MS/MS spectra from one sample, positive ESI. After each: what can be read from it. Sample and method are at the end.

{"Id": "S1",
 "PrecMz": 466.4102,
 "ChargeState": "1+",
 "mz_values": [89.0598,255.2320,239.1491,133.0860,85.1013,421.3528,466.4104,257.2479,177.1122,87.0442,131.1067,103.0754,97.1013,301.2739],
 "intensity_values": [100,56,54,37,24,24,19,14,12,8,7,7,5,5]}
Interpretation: Likely formula C25H52O6 ([M+NH4]+, ion C25H56NO6+). Likely class: Organooxygen compounds. Estimated probability 0.94. Observed at 668 s.
Assigned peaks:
85.1013: C6H13+
87.0442: C4H7O2+
97.1013: C7H13+
103.0754: C5H11O2+
131.1067: C7H15O2+
239.1491: C10H23O6+
255.2320: C16H31O2+
421.3528: C23H49O6+ (C2H7N lost)
466.4104: C25H56NO6+ precursor
Structure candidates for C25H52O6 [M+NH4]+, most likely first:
CCCCCCCCCCCCCCCOCCOCCOCCOCCOCCO (0.44)
not listed (0.56)

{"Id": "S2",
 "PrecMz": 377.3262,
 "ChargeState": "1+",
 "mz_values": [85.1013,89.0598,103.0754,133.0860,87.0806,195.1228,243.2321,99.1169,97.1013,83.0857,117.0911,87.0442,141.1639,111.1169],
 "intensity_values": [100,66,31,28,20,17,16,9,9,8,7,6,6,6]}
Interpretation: Likely formula C21H44O5 ([M+H]+, ion C21H45O5+). Likely class: Organooxygen compounds. Estimated probability 0.99. Observed at 669 s.
Assigned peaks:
83.0857: C6H11+
85.1013: C6H13+
87.0442: C4H7O2+
87.0806: C5H11O+
97.1013: C7H13+
99.1169: C7H15+
103.0754: C5H11O2+
111.1169: C8H15+
117.0911: C6H13O2+
141.1639: C10H21+
195.1228: C8H19O5+
243.2321: C15H31O2+

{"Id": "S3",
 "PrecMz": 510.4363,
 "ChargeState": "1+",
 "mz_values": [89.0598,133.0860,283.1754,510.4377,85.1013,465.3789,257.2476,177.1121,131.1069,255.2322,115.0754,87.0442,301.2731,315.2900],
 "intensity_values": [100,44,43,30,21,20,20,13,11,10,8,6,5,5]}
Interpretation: Likely formula C27H56O7 ([M+NH4]+, ion C27H60NO7+). Likely class: Organooxygen compounds. Estimated probability 0.96. Observed at 669 s.
Assigned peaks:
85.1013: C6H13+
87.0442: C4H7O2+
115.0754: C6H11O2+
131.1069: C7H15O2+
255.2322: C16H31O2+
257.2476: C16H33O2+
283.1754: C12H27O7+
465.3789: C25H53O7+ (C2H7N lost)
510.4377: C27H60NO7+ precursor
Structure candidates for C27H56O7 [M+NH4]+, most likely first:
CCCCCCCCCCCCCCCOCCOCCOCCOCCOCCOCCO (0.46)
not listed (0.54)

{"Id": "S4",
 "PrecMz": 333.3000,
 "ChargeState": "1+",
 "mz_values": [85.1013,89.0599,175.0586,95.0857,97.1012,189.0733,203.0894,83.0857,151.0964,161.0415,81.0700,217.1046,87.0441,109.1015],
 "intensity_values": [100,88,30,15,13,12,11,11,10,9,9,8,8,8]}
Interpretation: Likely formula C19H40O4 ([M+H]+, ion C19H41O4+). Likely class: Organooxygen compounds. Estimated probability 0.96. Observed at 676 s.
Assigned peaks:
81.0700: C6H9+
83.0857: C6H11+
85.1013: C6H13+
87.0441: C4H7O2+
95.0857: C7H11+
97.1012: C7H13+
109.1015: C8H13+
151.0964: C6H15O4+
Structure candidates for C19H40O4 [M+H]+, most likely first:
2-[2-(2-tridecoxyethoxy)ethoxy]ethanol, CCCCCCCCCCCCCOCCOCCOCCO (0.22)
not listed (0.78)

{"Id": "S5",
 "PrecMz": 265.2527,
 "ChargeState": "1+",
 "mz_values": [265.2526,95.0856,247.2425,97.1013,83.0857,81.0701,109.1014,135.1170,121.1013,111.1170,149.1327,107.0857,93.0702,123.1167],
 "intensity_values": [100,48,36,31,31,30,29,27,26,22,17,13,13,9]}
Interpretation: Composition C18H33O+; not identified further. Likely class: Fatty Acyls. Estimated probability 1.00. Observed at 676 s.
Assigned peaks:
81.0701: C6H9+
83.0857: C6H11+
93.0702: C7H9+
95.0856: C7H11+
97.1013: C7H13+
107.0857: C8H11+
109.1014: C8H13+
111.1170: C8H15+
121.1013: C9H13+
123.1167: C9H15+
135.1170: C10H15+
149.1327: C11H17+
247.2425: C18H31+ (H2O lost)
265.2526: C18H33O+ precursor

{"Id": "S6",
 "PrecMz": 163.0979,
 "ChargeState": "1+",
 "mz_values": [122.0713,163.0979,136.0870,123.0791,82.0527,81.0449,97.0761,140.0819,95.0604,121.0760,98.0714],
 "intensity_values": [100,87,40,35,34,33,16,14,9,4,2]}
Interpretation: Composition C8H11N4+; not identified further. Estimated probability 1.00. Observed at 681 s.
Assigned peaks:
81.0449: C4H5N2+ (C4H6N2 lost)
95.0604: C5H7N2+ (C3H4N2 lost)
97.0761: C5H9N2+ (C3H2N2 lost)
122.0713: C6H8N3+ (C2H3N lost)
123.0791: C6H9N3+•
136.0870: C7H10N3+ (HCN lost)
163.0979: C8H11N4+ precursor

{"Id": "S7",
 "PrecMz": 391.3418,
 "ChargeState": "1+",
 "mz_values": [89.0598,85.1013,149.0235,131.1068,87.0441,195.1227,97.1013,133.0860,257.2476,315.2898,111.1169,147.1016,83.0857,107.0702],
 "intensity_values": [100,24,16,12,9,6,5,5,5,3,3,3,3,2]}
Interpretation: Likely formula C22H46O5 ([M+H]+, ion C22H47O5+). Likely class: Organooxygen compounds. Estimated probability 0.99. Observed at 682 s.
Assigned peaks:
85.1013: C6H13+
87.0441: C4H7O2+
97.1013: C7H13+
131.1068: C7H15O2+
195.1227: C8H19O5+
257.2476: C16H33O2+
Structure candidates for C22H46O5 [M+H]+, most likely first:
CCCCCCCCCCCCOCCOCCOCC(C)OCC(C)O (in silico) (0.13)
CCCCCCCCCCCCOCC(C)OCC(C)OCCOCCO (0.11)
not listed (0.76)

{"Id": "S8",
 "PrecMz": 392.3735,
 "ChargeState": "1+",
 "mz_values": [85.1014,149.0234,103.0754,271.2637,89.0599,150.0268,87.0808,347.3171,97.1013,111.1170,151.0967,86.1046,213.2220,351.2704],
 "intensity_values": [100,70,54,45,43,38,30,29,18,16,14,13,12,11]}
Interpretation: Likely formula C22H46O4 ([M+NH4]+, ion C22H50NO4+). Estimated probability 0.90. Observed at 685 s.
Assigned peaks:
85.1014: C6H13+
87.0808: C5H11O+
97.1013: C7H13+
103.0754: C5H11O2+
111.1170: C8H15+
151.0967: C6H15O4+
213.2220: C14H29O+

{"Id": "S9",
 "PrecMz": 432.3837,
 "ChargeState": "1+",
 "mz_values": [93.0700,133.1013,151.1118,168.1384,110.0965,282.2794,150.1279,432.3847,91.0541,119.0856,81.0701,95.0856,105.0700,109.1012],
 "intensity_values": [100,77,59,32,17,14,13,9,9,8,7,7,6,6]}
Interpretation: Likely formula C28H49NO2 ([M+H]+, ion C28H50NO2+). Estimated probability 0.76. Observed at 688 s.
Assigned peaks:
81.0701: C6H9+
91.0541: C7H7+
93.0700: C7H9+
95.0856: C7H11+
105.0700: C8H9+
109.1012: C8H13+
110.0965: C7H12N+
119.0856: C9H11+
133.1013: C10H13+
150.1279: C10H16N+
151.1118: C10H15O+
168.1384: C10H18NO+
282.2794: C18H36NO+
432.3847: C28H50NO2+ precursor

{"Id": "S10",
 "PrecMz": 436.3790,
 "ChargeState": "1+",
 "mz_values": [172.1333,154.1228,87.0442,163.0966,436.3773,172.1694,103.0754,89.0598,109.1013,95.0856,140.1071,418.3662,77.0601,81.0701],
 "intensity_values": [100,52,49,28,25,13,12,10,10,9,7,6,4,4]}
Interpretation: Likely formula C27H49NO3 ([M+H]+, ion C27H50NO3+). Likely class: Carboxylic acids and derivatives. Estimated probability 0.88. Observed at 693 s.
Assigned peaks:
77.0601: C3H9O2+
87.0442: C4H7O2+
95.0856: C7H11+
103.0754: C5H11O2+
109.1013: C8H13+
140.1071: C8H14NO+
154.1228: C9H16NO+
172.1333: C9H18NO2+
172.1694: C10H22NO+
436.3773: C27H50NO3+ precursor

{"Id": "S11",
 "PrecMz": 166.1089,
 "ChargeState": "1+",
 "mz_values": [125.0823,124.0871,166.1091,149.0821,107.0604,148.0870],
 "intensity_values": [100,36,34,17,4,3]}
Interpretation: Composition C7H12N5+; not identified further. Estimated probability 1.00. Observed at 694 s.
Assigned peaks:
124.0871: C6H10N3+ (CH2N2 lost)
125.0823: C5H9N4+ (C2H3N lost)
149.0821: C7H9N4+ (NH3 lost)
166.1091: C7H12N5+ precursor

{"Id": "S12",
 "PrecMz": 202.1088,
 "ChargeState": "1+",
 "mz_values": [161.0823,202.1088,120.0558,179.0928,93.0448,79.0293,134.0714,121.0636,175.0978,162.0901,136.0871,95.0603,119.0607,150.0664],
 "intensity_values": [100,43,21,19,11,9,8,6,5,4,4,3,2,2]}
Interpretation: Composition C10H12N5+; not identified further. Estimated probability 0.99. Observed at 694 s.
Assigned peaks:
79.0293: C4H3N2+
93.0448: C5H5N2+
120.0558: C6H6N3+ (C4H6N2 lost)
134.0714: C7H8N3+ (C3H4N2 lost)
161.0823: C8H9N4+ (C2H3N lost)
175.0978: C9H11N4+ (HCN lost)
202.1088: C10H12N5+ precursor

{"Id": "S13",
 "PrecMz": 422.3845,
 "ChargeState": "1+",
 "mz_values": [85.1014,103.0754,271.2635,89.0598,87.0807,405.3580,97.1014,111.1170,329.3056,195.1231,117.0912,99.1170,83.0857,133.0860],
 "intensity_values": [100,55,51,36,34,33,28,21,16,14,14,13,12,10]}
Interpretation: Likely formula C23H48O5 ([M+NH4]+, ion C23H52NO5+). Estimated probability 0.93. Observed at 697 s.
Assigned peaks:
83.0857: C6H11+
85.1014: C6H13+
87.0807: C5H11O+
97.1014: C7H13+
99.1170: C7H15+
103.0754: C5H11O2+
111.1170: C8H15+
117.0912: C6H13O2+
195.1231: C8H19O5+
329.3056: C20H41O3+ (C3H11NO2 lost)
405.3580: C23H49O5+ (NH3 lost)
Structure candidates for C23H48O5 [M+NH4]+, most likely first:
CCCCCCCCCCCCOCCOCC(C)OCC(C)OCC(C)O (in silico) (0.17)
not listed (0.83)

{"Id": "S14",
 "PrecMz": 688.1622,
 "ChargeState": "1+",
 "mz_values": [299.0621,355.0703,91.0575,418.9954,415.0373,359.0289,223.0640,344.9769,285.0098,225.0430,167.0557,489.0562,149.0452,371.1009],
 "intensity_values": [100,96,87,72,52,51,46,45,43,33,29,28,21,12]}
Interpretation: Unassigned. Observed at 701 s.

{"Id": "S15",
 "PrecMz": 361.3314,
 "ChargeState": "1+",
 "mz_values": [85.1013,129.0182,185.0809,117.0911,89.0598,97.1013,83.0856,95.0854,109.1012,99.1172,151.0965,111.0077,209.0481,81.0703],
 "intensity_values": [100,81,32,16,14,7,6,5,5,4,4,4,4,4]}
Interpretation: Likely formula C21H44O4 ([M+H]+, ion C21H45O4+). Estimated probability 0.97. Observed at 705 s.
Assigned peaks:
83.0856: C6H11+
85.1013: C6H13+
95.0854: C7H11+
97.1013: C7H13+
99.1172: C7H15+
109.1012: C8H13+
117.0911: C6H13O2+
151.0965: C6H15O4+
Structure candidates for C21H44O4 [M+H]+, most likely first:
2-[2-(2-pentadecoxyethoxy)ethoxy]ethanol, CCCCCCCCCCCCCCCOCCOCCOCCO (0.18)
2-[2-[2-(3,7,11-trimethyldodecoxy)ethoxy]ethoxy]ethanol, CC(C)CCCC(C)CCCC(C)CCOCCOCCOCCO (0.04)
not listed (0.78)

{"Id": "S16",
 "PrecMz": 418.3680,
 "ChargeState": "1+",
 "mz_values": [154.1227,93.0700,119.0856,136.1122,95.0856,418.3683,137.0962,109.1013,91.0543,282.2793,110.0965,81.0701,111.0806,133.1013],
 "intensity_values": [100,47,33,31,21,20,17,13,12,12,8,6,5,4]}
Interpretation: Tentative composition C27H48NO2+. Estimated probability 0.60. Observed at 706 s.
Assigned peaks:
81.0701: C6H9+
91.0543: C7H7+
93.0700: C7H9+
95.0856: C7H11+
109.1013: C8H13+
110.0965: C7H12N+
111.0806: C7H11O+
119.0856: C9H11+
136.1122: C9H14N+
137.0962: C9H13O+
154.1227: C9H16NO+
282.2793: C18H36NO+
418.3683: C27H48NO2+ precursor

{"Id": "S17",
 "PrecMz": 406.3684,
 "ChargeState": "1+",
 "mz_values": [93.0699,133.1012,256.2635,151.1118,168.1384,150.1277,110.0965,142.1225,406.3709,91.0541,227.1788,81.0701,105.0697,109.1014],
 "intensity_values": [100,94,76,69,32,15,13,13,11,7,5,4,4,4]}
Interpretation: Composition C26H48NO2+; not identified further. Estimated probability 0.96. Observed at 709 s.
Assigned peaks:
91.0541: C7H7+
93.0699: C7H9+
110.0965: C7H12N+
133.1012: C10H13+
142.1225: C8H16NO+
150.1277: C10H16N+
151.1118: C10H15O+
168.1384: C10H18NO+
256.2635: C16H34NO+
406.3709: C26H48NO2+ precursor

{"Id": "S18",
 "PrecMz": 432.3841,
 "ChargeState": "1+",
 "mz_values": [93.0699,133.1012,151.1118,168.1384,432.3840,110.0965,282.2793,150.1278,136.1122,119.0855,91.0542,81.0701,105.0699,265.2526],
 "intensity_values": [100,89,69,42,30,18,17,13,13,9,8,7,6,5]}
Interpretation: Likely formula C28H49NO2 ([M+H]+, ion C28H50NO2+). Estimated probability 0.77. Observed at 713 s.
Assigned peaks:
81.0701: C6H9+
91.0542: C7H7+
93.0699: C7H9+
105.0699: C8H9+
110.0965: C7H12N+
119.0855: C9H11+
133.1012: C10H13+
136.1122: C9H14N+
150.1278: C10H16N+
151.1118: C10H15O+
168.1384: C10H18NO+
265.2526: C18H33O+
282.2793: C18H36NO+
432.3840: C28H50NO2+ precursor

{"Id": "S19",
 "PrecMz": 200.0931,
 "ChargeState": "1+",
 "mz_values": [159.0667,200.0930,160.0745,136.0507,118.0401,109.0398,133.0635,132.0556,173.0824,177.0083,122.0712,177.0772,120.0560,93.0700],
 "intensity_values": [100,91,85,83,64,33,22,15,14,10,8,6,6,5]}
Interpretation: Composition C10H10N5+; not identified further. Estimated probability 0.93. Observed at 715 s.
Assigned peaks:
118.0401: C6H4N3+ (C4H6N2 lost)
120.0560: C6H6N3+ (C4H4N2 lost)
122.0712: C6H8N3+ (C4H2N2 lost)
132.0556: C7H6N3+ (C3H4N2 lost)
133.0635: C7H7N3+•
159.0667: C8H7N4+ (C2H3N lost)
160.0745: C8H8N4+•
173.0824: C9H9N4+ (HCN lost)
200.0930: C10H10N5+ precursor

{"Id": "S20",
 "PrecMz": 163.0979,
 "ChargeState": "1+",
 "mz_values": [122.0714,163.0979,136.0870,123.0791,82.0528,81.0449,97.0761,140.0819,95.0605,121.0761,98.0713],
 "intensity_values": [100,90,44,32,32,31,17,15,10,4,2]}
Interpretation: Composition C8H11N4+; not identified further. Estimated probability 1.00. Observed at 717 s.
Assigned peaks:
81.0449: C4H5N2+ (C4H6N2 lost)
95.0605: C5H7N2+ (C3H4N2 lost)
97.0761: C5H9N2+ (C3H2N2 lost)
122.0714: C6H8N3+ (C2H3N lost)
123.0791: C6H9N3+•
136.0870: C7H10N3+ (HCN lost)
163.0979: C8H11N4+ precursor

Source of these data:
Source given for the study: environmental samples
Acquired on: Q Exactive
Study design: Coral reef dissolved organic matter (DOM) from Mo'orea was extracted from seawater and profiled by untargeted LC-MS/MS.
Setting: coral reef, Mo'orea
Method: Q Exactive LC-MS/MS, PPL extract
Material: seawater DOM (PPL extract)
Dataset: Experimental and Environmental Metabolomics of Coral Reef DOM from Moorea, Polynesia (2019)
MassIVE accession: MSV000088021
